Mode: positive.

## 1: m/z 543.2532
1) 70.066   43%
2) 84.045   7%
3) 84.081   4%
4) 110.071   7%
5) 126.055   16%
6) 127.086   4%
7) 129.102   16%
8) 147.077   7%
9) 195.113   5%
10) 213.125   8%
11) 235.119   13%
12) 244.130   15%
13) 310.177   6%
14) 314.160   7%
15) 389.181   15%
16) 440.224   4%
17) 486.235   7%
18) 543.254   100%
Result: C24H36N6NaO7+; most likely C24H36N6O7 as [M+Na]+. No structure assigned. Class: Polypeptides. This ion alone may not settle the call. Confidence 0.90. Observed at 0.5 min.
Fragment ions: 70.066: C4H8N+; 84.045: C4H6NO+; 84.081: C5H10N+; 110.071: C5H8N3+; 126.055: C6H8NO2+; 127.086: C6H11N2O+; 129.102: C6H13N2O+; 147.077: C5H11N2O3+; 195.113: C10H15N2O2+; 213.125: C13H18NaO+; 235.119: C11H15N4O2+; 244.130: C10H18N3O4+; 486.235: C24H32N5O6+ loss of H4NNaO; 543.254: precursor

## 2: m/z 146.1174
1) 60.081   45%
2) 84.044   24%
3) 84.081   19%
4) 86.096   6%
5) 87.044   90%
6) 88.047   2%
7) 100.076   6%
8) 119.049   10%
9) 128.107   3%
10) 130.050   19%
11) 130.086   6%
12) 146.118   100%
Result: The ion is C7H16NO2+. Confidence 1.00. Observed at 0.3 min.
Fragment ions: 60.081: C3H10N+ loss of C4H6O2; 84.044: C4H6NO+ loss of C3H10O; 84.081: C5H10N+ loss of C2H6O2; 86.096: C5H12N+ loss of C2H4O2; 87.044: C4H7O2+ loss of C3H9N; 100.076: C5H10NO+ loss of C2H6O; 130.086: C6H12NO2+ loss of CH4; 146.118: precursor

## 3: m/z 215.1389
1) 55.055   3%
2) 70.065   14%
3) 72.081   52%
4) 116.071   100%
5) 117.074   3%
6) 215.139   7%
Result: C10H18N2O3, seen as [M+H]+. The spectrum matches Valylproline, CC(C)C(N)C(=O)N1CCCC1C(=O)O (MSI level 2). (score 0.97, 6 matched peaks). Observed at 0.4 min.
Fragment ions: 55.055: C4H7+; 70.065: C4H8N+ pyrrolinium (proline/pyrrolidine immonium); 72.081: C4H10N+ valine immonium; 116.071: C5H10NO2+ (*N1CCCC1C(=O)O); 215.139: precursor

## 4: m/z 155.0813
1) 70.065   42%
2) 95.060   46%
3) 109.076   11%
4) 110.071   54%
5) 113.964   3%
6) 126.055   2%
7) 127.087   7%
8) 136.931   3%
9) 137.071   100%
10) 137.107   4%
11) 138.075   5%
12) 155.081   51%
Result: C7H11N2O2+; most likely C7H10N2O2 as [M+H]+. No structure assigned. Confidence 0.97. Observed at 0.3 min.
Fragment ions: 70.065: C4H8N+ loss of C3H3NO2; 95.060: C5H7N2+ loss of C2H4O2; 109.076: C6H9N2+ loss of CH2O2; 127.087: C6H11N2O+ loss of CO; 137.071: C7H9N2O+ loss of H2O; 155.081: precursor
Possible structures for C7H10N2O2 [M+H]+ (probability): 3-(1-methylimidazol-4-yl)propanoic acid, Cn1cnc(CCC(=O)O)c1 0.13; not listed 0.87

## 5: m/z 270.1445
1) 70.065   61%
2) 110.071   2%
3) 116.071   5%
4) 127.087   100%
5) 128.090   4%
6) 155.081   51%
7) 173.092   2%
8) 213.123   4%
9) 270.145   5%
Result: The ion is C12H20N3O4+. Confidence 1.00. Observed at 0.4 min.
Fragment ions: 70.065: C4H8N+; 116.071: C5H10NO2+; 127.087: C6H11N2O+; 155.081: C7H11N2O2+; 270.145: precursor

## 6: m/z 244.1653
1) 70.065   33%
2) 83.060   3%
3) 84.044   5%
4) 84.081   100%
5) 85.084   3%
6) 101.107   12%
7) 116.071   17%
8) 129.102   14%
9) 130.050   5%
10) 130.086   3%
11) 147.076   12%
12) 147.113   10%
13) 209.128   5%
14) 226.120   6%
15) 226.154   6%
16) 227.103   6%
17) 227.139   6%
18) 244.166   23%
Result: C11H21N3O3, [M+H]+: Lysylproline or an isomer (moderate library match). C(=O)(O)C1CCCN1C(=O)C(N)CCCCN. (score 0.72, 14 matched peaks). Observed at 0.3 min.
Fragment ions: 70.065: C4H8N+; 84.044: C4H6NO+; 84.081: C5H10N+; 101.107: C5H13N2+; 116.071: C5H10NO2+; 129.102: C6H13N2O+; 130.086: C6H12NO2+; 147.113: C6H15N2O2+ loss of C5H7NO; 209.128: C11H17N2O2+ loss of H2O + NH3; 226.154: C11H20N3O2+ loss of H2O; 227.139: C11H19N2O3+ loss of NH3; 244.166: precursor

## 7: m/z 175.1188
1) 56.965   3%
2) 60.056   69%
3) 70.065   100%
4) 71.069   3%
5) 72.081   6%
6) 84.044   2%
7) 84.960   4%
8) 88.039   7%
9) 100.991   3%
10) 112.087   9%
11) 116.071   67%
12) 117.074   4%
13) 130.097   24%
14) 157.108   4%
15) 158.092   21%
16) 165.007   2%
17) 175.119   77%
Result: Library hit: Arginine; C6H14N4O2; [M+H]+; O=C(O)C(N)CCCNC(=N)N. Compound class: Organic acids and derivatives > Carboxylic acids and derivatives. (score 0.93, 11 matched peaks). Observed at 0.3 min.
Fragment ions: 70.065: C4H8N+; 72.081: C4H10N+; 112.087: C5H10N3+ loss of CH5NO2; 116.071: C5H10NO2+ (*CCCC(N)C(=O)O); 130.097: C5H12N3O+ loss of CH3NO; 157.108: C6H13N4O+ loss of H2O; 158.092: C6H12N3O2+ loss of NH3; 175.119: precursor

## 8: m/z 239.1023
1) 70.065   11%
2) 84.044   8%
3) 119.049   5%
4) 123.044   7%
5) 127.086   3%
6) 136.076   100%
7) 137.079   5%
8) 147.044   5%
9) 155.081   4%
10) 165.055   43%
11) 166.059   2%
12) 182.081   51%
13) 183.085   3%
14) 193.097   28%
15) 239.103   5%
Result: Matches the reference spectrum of Gly-Tyr. Formula C11H14N2O4, ion [M+H]+, structure NCC(=O)NC(Cc1ccc(O)cc1)C(=O)O. Stereochemistry is not determined. Belongs to Organic acids and derivatives > Carboxylic acids and derivatives. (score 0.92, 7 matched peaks). Observed at 0.4 min.
Fragment ions: 119.049: C8H7O+; 123.044: C7H7O2+; 136.076: C8H10NO+ tyrosine immonium; 147.044: C9H7O2+ loss of C2H8N2O2; 165.055: C9H9O3+ (*C(Cc1ccc(O)cc1)C(=O)O); 182.081: C9H12NO3+ (*NC(Cc1ccc(O)cc1)C(=O)O); 193.097: C10H13N2O2+ loss of CH2O2; 239.103: precursor

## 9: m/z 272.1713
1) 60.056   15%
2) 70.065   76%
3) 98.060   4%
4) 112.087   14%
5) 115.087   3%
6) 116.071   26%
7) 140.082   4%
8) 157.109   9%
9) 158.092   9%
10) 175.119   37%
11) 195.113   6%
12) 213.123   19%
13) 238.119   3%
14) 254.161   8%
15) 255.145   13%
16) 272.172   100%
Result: C11H22N5O3+; most likely C11H21N5O3 as [M+H]+. No structure assigned. Confidence 0.97. Observed at 0.3 min.
Fragment ions: 70.065: C4H8N+; 98.060: C5H8NO+; 112.087: C5H10N3+; 116.071: C5H10NO2+; 140.082: C6H10N3O+; 157.109: C6H13N4O+; 158.092: C6H12N3O2+; 175.119: C6H15N4O2+ loss of C5H7NO; 195.113: C10H15N2O2+ loss of CH7N3O; 213.123: C10H17N2O3+ loss of CH5N3; 254.161: C11H20N5O2+ loss of H2O; 255.145: C11H19N4O3+ loss of NH3; 272.172: precursor
Possible structures for C11H21N5O3 [M+H]+ (probability): NC(N)=NCCCC(N)C(=O)N1CCCC1C(=O)O 0.40; Prolylarginine, N=C(N)NCCCC(NC(=O)C1CCCN1)C(=O)O 0.07; not listed 0.53

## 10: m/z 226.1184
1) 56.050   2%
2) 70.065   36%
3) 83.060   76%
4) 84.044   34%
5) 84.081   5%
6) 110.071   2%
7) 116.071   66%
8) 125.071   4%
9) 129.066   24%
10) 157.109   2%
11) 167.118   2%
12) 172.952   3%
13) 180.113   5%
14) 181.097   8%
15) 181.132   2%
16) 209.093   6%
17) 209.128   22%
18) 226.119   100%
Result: C10H16N3O3+; most likely C10H15N3O3 as [M+H]+. No structure assigned. Class: Carboxylic acids and derivatives. Confidence 0.94. Observed at 0.3 min.
Fragment ions: 70.065: C4H8N+; 83.060: C4H7N2+; 84.044: C4H6NO+; 84.081: C5H10N+; 116.071: C5H10NO2+; 125.071: C6H9N2O+; 129.066: C5H9N2O2+ loss of C5H7NO; 180.113: C9H14N3O+ loss of CH2O2; 181.097: C9H13N2O2+ loss of CH3NO; 209.093: C10H13N2O3+ loss of NH3; 226.119: precursor
Possible structures for C10H15N3O3 [M+H]+ (probability): NC1=NC(C(=O)N2CCCC2C(=O)O)CC1 (in silico) 0.17; not listed 0.83

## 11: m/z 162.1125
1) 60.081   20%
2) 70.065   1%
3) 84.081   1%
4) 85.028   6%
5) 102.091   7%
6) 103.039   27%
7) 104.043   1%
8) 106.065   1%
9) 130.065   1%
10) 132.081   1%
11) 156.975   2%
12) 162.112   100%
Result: The ion is C7H16NO3+. Confidence 1.00. Observed at 0.3 min.
Fragment ions: 60.081: C3H10N+; 85.028: C4H5O2+ loss of C3H11NO; 102.091: C5H12NO+ loss of C2H4O2; 103.039: C4H7O3+ loss of C3H9N; 162.112: precursor

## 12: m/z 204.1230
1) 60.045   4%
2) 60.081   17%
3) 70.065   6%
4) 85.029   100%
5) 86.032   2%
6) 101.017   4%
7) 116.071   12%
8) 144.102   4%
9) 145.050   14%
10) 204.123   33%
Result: The ion is C9H18NO4+. Class: Carboxylic acids and derivatives. Confidence 1.00. Observed at 0.3 min.
Fragment ions: 60.081: C3H10N+; 70.065: C4H8N+; 85.029: C4H5O2+; 116.071: C5H10NO2+ loss of C4H8O2; 145.050: C6H9O4+ loss of C3H9N; 204.123: precursor

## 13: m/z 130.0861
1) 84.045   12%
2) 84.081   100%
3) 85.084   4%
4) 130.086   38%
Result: The ion is C6H12NO2+. Class: Carboxylic acids and derivatives. Confidence 1.00. Observed at 0.2 min.
Fragment ions: 84.045: C4H6NO+ loss of C2H6O; 84.081: C5H10N+ loss of CH2O2; 130.086: precursor

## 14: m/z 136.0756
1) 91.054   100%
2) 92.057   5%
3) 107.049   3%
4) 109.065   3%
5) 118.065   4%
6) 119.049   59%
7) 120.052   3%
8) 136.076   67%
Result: The ion is C8H10NO+. May be an in-source fragment. Confidence 1.00. Observed at 0.3 min.
Fragment ions: 91.054: C7H7+ loss of CH3NO; 118.065: C8H8N+ loss of H2O; 119.049: C8H7O+ loss of NH3; 136.076: precursor

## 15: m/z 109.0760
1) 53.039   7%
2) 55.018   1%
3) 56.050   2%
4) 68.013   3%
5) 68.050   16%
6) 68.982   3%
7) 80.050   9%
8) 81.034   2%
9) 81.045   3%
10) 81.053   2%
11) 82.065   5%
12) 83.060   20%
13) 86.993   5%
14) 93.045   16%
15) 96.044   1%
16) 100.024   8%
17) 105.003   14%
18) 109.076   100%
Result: The ion is C6H9N2+. Confidence 1.00. Observed at 0.3 min.
Fragment ions: 53.039: C4H5+ loss of C2H4N2; 56.050: C3H6N+ loss of C3H3N; 68.050: C4H6N+ loss of C2H3N; 80.050: C5H6N+ loss of CH3N; 81.045: C4H5N2+ loss of C2H4; 82.065: C5H8N+ loss of HCN; 83.060: C4H7N2+ loss of C2H2; 93.045: C5H5N2+ loss of CH4; 109.076: precursor

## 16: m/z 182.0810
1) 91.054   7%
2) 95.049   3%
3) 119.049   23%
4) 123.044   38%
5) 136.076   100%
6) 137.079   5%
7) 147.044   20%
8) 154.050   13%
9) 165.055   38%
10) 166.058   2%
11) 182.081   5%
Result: [M+H]+, C9H11NO3, NC(Cc1ccc(O)cc1)C(=O)O, Tyrosine [level 2]. Compound class: Organic acids and derivatives / Carboxylic acids and derivatives. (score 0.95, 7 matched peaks). Observed at 0.3 min.
Fragment ions: 91.054: C7H7+ loss of C2H5NO3; 95.049: C6H7O+ loss of C3H5NO2; 119.049: C8H7O+ loss of CH5NO2; 123.044: C7H7O2+ loss of C2H5NO; 136.076: C8H10NO+ loss of CH2O2; 147.044: C9H7O2+ loss of H2O + NH3; 165.055: C9H9O3+ loss of NH3; 182.081: precursor

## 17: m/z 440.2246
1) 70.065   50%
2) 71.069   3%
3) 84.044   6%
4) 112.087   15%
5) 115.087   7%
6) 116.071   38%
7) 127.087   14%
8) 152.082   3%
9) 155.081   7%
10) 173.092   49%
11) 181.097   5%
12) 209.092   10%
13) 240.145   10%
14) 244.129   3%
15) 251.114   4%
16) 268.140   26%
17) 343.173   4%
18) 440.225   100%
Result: C18H30N7O6+; most likely C18H29N7O6 as [M+H]+. No structure assigned. Class: Polypeptides. Confidence 1.00. Observed at 0.5 min.
Fragment ions: 70.065: C4H8N+; 84.044: C4H6NO+; 112.087: C5H10N3+; 115.087: C5H11N2O+; 116.071: C5H10NO2+; 127.087: C6H11N2O+; 152.082: C7H10N3O+; 155.081: C7H11N2O2+; 173.092: C7H13N2O3+; 181.097: C9H13N2O2+; 209.092: C10H13N2O3+; 240.145: C10H18N5O2+; 244.129: C10H18N3O4+; 251.114: C11H15N4O3+; 268.140: C11H18N5O3+; 343.173: C13H23N6O5+ loss of C5H7NO; 440.225: precursor
Possible structures for C18H29N7O6 [M+H]+ (probability): N=C(N)NCCCC(NC(=O)C1CCC(=O)N1)C(=O)NCC(=O)N1CCCC1C(=O)O (in silico) 0.21; not listed 0.79

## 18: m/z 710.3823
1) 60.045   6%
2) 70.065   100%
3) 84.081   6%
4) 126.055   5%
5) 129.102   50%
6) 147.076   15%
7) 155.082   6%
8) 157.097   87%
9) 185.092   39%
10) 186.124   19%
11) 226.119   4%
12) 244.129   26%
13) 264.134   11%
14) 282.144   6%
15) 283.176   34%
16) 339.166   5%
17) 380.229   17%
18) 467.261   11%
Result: C31H52N9O10+; most likely C31H51N9O10 as [M+H]+. No structure assigned. Confidence 0.98. Observed at 0.4 min.
Fragment ions: 60.045: C2H6NO+; 70.065: C4H8N+; 84.081: C5H10N+; 126.055: C6H8NO2+; 129.102: C6H13N2O+; 147.076: C5H11N2O3+; 155.082: C7H11N2O2+; 157.097: C7H13N2O2+; 185.092: C8H13N2O3+; 186.124: C8H16N3O2+; 226.119: C10H16N3O3+; 244.129: C10H18N3O4+; 264.134: C13H18N3O3+
Possible structures for C31H51N9O10 [M+H]+ (probability): NCCCCC(NC(=O)CNC(=O)C1CCCN1C(=O)C1CCCN1C(=O)C(N)CO)C(=O)N1CCCC1C(=O)NC(CCC(N)=O)C(=O)O (in silico) 0.13; not listed 0.87

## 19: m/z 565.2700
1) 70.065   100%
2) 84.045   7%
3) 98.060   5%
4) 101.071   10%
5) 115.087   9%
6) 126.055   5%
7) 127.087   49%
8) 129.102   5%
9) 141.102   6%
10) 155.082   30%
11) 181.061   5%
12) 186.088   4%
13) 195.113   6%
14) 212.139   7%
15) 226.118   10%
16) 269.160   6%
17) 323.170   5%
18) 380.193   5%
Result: C24H37N8O8+; most likely C24H36N8O8 as [M+H]+. No structure assigned. Confidence 0.99. Observed at 0.4 min.
Fragment ions: 70.065: C4H8N+; 84.045: C4H6NO+; 98.060: C5H8NO+; 101.071: C4H9N2O+; 115.087: C5H11N2O+; 126.055: C6H8NO2+; 127.087: C6H11N2O+; 129.102: C6H13N2O+; 141.102: C7H13N2O+; 155.082: C7H11N2O2+; 181.061: C8H9N2O3+; 186.088: C7H12N3O3+; 195.113: C10H15N2O2+; 212.139: C10H18N3O2+; 226.118: C10H16N3O3+; 323.170: C14H27O8+; 380.193: C17H26N5O5+

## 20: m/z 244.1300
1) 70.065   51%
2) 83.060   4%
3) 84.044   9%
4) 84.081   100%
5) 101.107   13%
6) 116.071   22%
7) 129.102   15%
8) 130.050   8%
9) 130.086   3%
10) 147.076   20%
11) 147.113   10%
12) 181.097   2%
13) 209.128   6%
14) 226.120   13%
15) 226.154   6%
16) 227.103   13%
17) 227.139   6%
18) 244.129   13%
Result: C10H18N3O4+; most likely C10H17N3O4 as [M+H]+. No structure assigned. Class: Carboxylic acids and derivatives. Confidence 0.91. Observed at 0.3 min.
Fragment ions: 70.065: C4H8N+; 83.060: C4H7N2+; 84.044: C4H6NO+; 84.081: C5H10N+; 101.107: C5H13N2+; 116.071: C5H10NO2+; 129.102: C6H13N2O+; 130.050: C5H8NO3+; 147.076: C5H11N2O3+ loss of C5H7NO; 147.113: C6H15N2O2+ loss of C4H3NO2; 226.120: C10H16N3O3+ loss of H2O; 227.103: C10H15N2O4+ loss of NH3; 244.129: precursor

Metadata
Source: Homo sapiens
Mass spectrometer: Q Exactive
Study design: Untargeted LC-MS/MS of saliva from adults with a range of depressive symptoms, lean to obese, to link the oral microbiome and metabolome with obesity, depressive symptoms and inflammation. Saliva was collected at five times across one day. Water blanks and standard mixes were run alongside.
Time: 19:00 h
Material: saliva
Extract: 80% methanol
Dataset: SEED - Saliva Dataset
